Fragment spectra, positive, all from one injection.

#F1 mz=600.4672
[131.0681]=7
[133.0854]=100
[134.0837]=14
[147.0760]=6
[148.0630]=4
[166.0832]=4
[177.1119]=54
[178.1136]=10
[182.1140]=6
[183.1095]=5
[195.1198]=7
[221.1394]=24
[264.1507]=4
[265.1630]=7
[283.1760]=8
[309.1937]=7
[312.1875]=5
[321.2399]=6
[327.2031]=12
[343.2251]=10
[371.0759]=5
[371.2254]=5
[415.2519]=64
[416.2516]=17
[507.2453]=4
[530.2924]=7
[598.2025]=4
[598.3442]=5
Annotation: The ion is C30H66NO10+. tR 545 s.
Peaks: 415.2519 C18H39O10+; 371.2254 C16H35O9+; 327.2031 C17H29NO5+•; 321.2399 C20H33O3+; 283.1760 C12H27O7+; 265.1630 C12H25O6+; 221.1394 C13H19NO2+•; 177.1119 C8H17O4+; 133.0854 C6H13O3+

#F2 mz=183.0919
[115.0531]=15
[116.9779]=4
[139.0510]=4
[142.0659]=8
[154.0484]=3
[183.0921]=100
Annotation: The ion is C12H11N2+. tR 678 s.
Peaks: 183.0921 precursor; 142.0659 C10H8N+ loss of C2H3N; 115.0531 C9H7+ loss of C3H4N2

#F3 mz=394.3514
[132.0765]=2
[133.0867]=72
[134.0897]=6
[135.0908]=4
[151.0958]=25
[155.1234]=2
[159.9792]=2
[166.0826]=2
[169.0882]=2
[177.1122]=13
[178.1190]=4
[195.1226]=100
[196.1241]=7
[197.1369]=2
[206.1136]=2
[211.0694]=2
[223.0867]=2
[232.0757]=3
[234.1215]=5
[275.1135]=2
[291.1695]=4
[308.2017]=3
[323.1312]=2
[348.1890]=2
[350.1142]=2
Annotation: C21H48NO5+; most likely C21H44O5 as [M+NH4]+. No structure assigned. tR 572 s.
Peaks: 195.1226 C8H19O5+; 151.0958 C6H15O4+
Candidates for C21H44O5 [M+NH4]+, with the chance of each: 2-[2-[2-(2-tridecoxyethoxy)ethoxy]ethoxy]ethanol, CCCCCCCCCCCCCOCCOCCOCCOCCO (43%); 2-[2-[2-(2-tridecan-7-yloxyethoxy)ethoxy]ethoxy]ethanol, CCCCCCC(CCCCCC)OCCOCCOCCOCCO (3%); CCCCCCCCCCCC(C)OCCOCCOCCOCCO (in silico) (3%); other (51%)

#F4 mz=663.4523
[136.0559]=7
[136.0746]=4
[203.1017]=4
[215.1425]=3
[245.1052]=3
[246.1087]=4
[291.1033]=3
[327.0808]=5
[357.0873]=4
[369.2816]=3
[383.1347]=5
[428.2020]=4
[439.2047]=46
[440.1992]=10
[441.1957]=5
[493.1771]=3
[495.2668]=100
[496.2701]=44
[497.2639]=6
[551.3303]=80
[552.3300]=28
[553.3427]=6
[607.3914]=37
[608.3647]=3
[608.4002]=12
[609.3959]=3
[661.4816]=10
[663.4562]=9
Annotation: [M+H]+ of Tris(2,4-di-tert-butylphenyl)phosphate (C42H63O4P); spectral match. CC(C)(C)c1ccc(OP(=O)(Oc2ccc(C(C)(C)C)cc2C(C)(C)C)Oc2ccc(C(C)(C)C)cc2C(C)(C)C)c(C(C)(C)C)c1. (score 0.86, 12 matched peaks). tR 601 s.
Peaks: 663.4562 precursor; 608.4002 C38H57O4P+•; 607.3914 C38H56O4P+ loss of C4H8; 551.3303 C34H48O4P+; 495.2668 C30H40O4P+; 439.2047 C26H32O4P+

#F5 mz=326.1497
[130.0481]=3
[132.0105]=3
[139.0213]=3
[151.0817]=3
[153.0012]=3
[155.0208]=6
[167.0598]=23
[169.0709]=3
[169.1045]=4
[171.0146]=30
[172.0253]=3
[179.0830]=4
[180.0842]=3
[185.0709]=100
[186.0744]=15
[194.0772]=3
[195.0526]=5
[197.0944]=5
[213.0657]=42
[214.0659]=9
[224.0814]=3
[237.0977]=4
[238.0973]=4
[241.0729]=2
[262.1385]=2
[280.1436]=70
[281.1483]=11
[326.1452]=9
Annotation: C18H20N3O3+; most likely C18H19N3O3 as [M+H]+. No structure assigned. tR 530 s.
Peaks: 280.1436 C17H18N3O+ loss of CH2O2; 238.0973 C14H12N3O+ loss of C4H8O2; 213.0657 C12H9N2O2+; 185.0709 C11H9N2O+; 167.0598 C11H7N2+
Candidates for C18H19N3O3 [M+H]+, with the chance of each: CC(C)CC(NC(=O)c1cc2c(cn1)[nH]c1ccccc12)C(=O)O (51%); CCC(C)C(NC(=O)c1cc2c(cn1)[nH]c1ccccc12)C(=O)O (7%); other (42%)

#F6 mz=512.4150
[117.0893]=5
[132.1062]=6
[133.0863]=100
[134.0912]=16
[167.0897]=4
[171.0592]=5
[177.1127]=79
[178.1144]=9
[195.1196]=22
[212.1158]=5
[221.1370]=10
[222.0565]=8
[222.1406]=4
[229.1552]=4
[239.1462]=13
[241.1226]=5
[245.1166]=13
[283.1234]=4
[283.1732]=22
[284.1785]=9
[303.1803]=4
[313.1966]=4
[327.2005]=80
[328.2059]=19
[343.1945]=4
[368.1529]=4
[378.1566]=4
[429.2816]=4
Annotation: C26H58NO8+; most likely C26H54O8 as [M+NH4]+. No structure assigned. tR 548 s.
Peaks: 327.2005 C14H31O8+; 283.1732 C12H27O7+; 221.1370 C10H21O5+; 177.1127 C8H17O4+; 133.0863 C6H13O3+
Candidates for C26H54O8 [M+NH4]+, with the chance of each: Dodecylheptaglycol, CCCCCCCCCCCCOCCOCCOCCOCCOCCOCCOCCO (38%); CCCCCCCCCCC(C)OCCOCCOCCOCCOCCOCCOCCO (in silico) (4%); CCCCCCCC(CCCC)OCCOCCOCCOCCOCCOCCOCCO (4%); other (54%)

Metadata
Organism or sample type: Cutibacterium acnes
MS platform: maXis
Preparation in this study: Supernatant adsorbed on XAD16 resin (4 h shaking), eluted with methanol, freeze-dried, resuspended; UPLC C18 (Kinetex 50x2.1 mm), maXis Q-TOF, ESI positive.
Treatment: monoculture
Material: culture supernatant XAD16 extract
Method: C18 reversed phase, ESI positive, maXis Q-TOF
Medium: BHI liquid medium
Strain: KPA171202
Setting: anaerobic culture
Project: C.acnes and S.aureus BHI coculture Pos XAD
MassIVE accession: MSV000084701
